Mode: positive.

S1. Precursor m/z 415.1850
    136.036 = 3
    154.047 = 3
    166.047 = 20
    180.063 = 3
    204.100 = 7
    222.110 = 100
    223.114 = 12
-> Likely formula C22H26N2O6 ([M+H]+, ion C22H27N2O6+). Likely class: Carboxylic acids and derivatives. (p = 0.99). Retention 263 s.

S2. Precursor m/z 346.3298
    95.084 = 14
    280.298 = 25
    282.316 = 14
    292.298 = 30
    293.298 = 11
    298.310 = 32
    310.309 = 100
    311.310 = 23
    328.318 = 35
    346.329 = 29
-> Likely formula C20H43NO3 ([M+H]+, ion C20H44NO3+). (p = 0.96). Retention 368 s.
Peak assignments: 282.316 C19H40N+ (CH2O2 + H2O lost); 292.298 C20H38N+ (3 H2O lost); 298.310 C19H40NO+ (CH4O2 lost); 310.309 C20H40NO+ (2 H2O lost); 346.329 C20H44NO3+ precursor

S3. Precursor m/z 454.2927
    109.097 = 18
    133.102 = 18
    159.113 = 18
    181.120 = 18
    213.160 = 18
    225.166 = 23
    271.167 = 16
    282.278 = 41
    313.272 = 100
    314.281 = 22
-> LPE 16:0, C21H44NO7P, [M+H]+; lysophosphatidylethanolamine by its class-specific fragments. Branching and the place of the chain on the backbone are not determined. Retention 359 s.
Peak assignments: 271.167 C11H28O5P+; 282.278 C18H36NO+; 313.272 C19H37O3+

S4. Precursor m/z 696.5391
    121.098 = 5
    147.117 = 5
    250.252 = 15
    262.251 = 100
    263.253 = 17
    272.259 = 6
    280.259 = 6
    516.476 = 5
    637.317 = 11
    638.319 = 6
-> Likely formula C40H73NO8 ([M+H]+, ion C40H74NO8+). Likely class: Sphingolipids. (p = 0.92). Retention 518 s.
Peak assignments: 147.117 C11H15+; 250.252 C17H32N+; 262.251 C18H32N+; 272.259 C16H34NO2+; 516.476 C34H62NO2+

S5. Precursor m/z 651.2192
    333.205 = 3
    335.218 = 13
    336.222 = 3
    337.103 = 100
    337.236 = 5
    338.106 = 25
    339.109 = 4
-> Ion formula C36H36NaO10+; adduct and structure open. (p = 0.98). Retention 337 s.
Peak assignments: 337.103 C18H18NaO5+

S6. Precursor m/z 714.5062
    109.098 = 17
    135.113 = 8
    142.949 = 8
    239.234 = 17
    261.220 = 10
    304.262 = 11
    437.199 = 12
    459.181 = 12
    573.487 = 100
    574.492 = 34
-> Lipid: PE 34:3 (C39H72NO8P, [M+H]+). Retention 734 s.
Peak assignments: 261.220 C18H29O+; 304.262 C20H34NO+; 573.487 C37H65O4+

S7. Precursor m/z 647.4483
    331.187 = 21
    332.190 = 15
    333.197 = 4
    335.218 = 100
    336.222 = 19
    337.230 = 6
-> Ion formula C36H64NaO8+; adduct and structure open. (p = 0.98). Retention 328 s.
Peak assignments: 331.187 C18H28NaO4+; 335.218 C18H32NaO4+

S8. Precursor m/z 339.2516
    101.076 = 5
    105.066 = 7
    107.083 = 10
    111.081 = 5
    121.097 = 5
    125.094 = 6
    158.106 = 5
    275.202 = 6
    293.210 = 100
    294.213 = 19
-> Ion formula C20H35O4+; adduct and structure open. (p = 0.97). Retention 415 s.
Peak assignments: 111.081 C7H11O+; 293.210 C18H29O3+ (C2H6O lost)

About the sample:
Sample origin: Atta texana
Instrument: maXis
Sample: extract: dichloromethane-methanol (2:1); method: C18 reversed phase LC, maXis Q-TOF, ESI positive; setting: fungus garden layer A; material: fungus garden
Dataset: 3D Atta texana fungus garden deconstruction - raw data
